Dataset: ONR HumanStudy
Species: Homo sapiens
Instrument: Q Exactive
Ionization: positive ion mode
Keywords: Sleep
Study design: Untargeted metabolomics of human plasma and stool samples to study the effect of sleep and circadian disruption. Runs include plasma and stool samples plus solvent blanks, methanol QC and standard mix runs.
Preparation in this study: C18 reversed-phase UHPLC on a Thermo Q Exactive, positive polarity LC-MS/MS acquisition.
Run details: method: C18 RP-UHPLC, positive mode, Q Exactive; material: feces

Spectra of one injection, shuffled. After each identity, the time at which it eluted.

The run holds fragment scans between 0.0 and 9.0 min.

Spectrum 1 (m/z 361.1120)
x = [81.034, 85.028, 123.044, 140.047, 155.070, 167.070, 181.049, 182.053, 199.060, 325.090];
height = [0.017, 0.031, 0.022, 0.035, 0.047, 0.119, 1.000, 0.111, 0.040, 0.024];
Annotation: Ion C15H21O10+, likely [M+H]+ of C15H20O10; structure open. Observed at 1.56 min.
Fragment ions: 155.070 = C8H11O3+; 167.070 = C9H11O3+; 181.049 = C9H9O4+; 199.060 = C9H11O5+
Chance of each structure for C15H20O10 [M+H]+: COc1cc(C(=O)OCC2OC(O)C(O)C(O)C2O)cc(OC)c1O: 32%; COc1cc(C(=O)C2(O)OC(CO)C(O)C(O)C2O)cc(OC)c1O: 5%; COc1cc(C(=O)OCC(O)C(O)C(O)C(O)C=O)cc(OC)c1O (in silico): 3%; none of these: 60%

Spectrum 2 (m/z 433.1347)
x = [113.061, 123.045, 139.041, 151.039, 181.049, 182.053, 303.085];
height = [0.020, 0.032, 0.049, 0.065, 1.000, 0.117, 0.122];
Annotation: Composition C18H25O12+; not identified further. Observed at 1.07 min.
Fragment ions: 151.039 = C8H7O3+; 181.049 = C9H9O4+; 303.085 = C16H15O6+

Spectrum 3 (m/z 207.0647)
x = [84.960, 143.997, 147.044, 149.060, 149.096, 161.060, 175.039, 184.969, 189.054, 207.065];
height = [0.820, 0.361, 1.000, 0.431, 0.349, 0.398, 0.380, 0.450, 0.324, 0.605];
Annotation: Composition C11H11O4+; not identified further. Observed at 1.63 min.
Fragment ions: 147.044 = C9H7O2+ loss of C2H4O2; 149.060 = C9H9O2+ loss of C2H2O2; 161.060 = C10H9O2+ loss of CH2O2; 175.039 = C10H7O3+ loss of CH4O; 189.054 = C11H9O3+ loss of H2O; 207.065 = C11H11O4+ precursor

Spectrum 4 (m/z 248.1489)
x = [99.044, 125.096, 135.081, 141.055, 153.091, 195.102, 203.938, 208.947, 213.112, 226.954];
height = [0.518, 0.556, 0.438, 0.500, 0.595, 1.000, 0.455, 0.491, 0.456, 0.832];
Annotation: Ion C11H22NO5+, likely [M+NH4]+ of C11H18O5; structure open. Observed at 1.21 min.
Fragment ions: 99.044 = C5H7O2+; 195.102 = C11H15O3+ loss of 2 H2O + NH3; 213.112 = C11H17O4+ loss of H2O + NH3

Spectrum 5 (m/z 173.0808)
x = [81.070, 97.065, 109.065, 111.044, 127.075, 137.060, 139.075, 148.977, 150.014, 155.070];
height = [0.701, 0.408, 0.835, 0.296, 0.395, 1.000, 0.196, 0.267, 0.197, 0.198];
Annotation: Composition C8H13O4+; not identified further. Observed at 1.03 min.
Fragment ions: 81.070 = C6H9+ loss of C2H4O4; 97.065 = C6H9O+ loss of C2H4O3; 109.065 = C7H9O+ loss of CH2O2 + H2O; 111.044 = C6H7O2+ loss of C2H6O2; 127.075 = C7H11O2+ loss of CH2O2; 137.060 = C8H9O2+ loss of 2 H2O; 155.070 = C8H11O3+ loss of H2O

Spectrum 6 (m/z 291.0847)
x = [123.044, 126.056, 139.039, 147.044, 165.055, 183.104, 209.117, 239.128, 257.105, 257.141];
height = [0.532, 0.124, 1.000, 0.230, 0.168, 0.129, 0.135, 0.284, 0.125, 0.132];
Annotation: Composition C15H15O6+; not identified further. Observed at 0.91 min.
Fragment ions: 123.044 = C7H7O2+; 139.039 = C7H7O3+; 147.044 = C9H7O2+; 165.055 = C9H9O3+
Chance of each structure for C15H14O6 [M+H]+: epicatechin, Oc1cc(O)c2c(c1)OC(c1ccc(O)c(O)c1)C(O)C2: 26%; 3`,4,4`,5,7-Pentahydroxyflavan, Oc1cc(O)c2c(c1)OC(c1ccc(O)c(O)c1)CC2O: 5%; 2-(2,3-dihydroxyphenyl)-3,4-dihydro-2H-chromene-3,5,7-triol, Oc1cc(O)c2c(c1)OC(c1cccc(O)c1O)C(O)C2: 5%; none of these: 64%

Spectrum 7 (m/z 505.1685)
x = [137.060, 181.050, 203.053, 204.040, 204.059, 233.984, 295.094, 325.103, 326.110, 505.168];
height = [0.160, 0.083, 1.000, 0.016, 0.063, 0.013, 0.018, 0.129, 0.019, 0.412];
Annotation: C23H30O11, [M+Na]+: Hovetrichoside A or an isomer (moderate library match). COc1cc(C(CO)C(OC2OC(CO)C(O)C(O)C2O)c2ccc(O)c(OC)c2)ccc1O. Observed at 1.48 min.
Fragment ions: 137.060 = C8H9O2+; 203.053 = C6H12NaO6+; 295.094 = C16H16NaO4+; 505.168 = C23H30NaO11+ precursor

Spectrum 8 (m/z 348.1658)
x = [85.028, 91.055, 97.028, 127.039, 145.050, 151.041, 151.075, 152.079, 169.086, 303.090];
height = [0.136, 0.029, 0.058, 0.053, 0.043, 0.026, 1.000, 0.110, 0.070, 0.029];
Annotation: [M+NH4]+ of C15H22O8. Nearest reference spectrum Homovanillyl alcohol 4-O-glucoside, COc1cc(CCO)ccc1OC1OC(CO)C(O)C(O)C1O; the fit is partial, so an isomer is as likely. Observed at 0.88 min.
Fragment ions: 85.028 = C4H5O2+; 91.055 = C7H7+; 145.050 = C6H9O4+; 151.075 = C9H11O2+; 169.086 = C9H13O3+
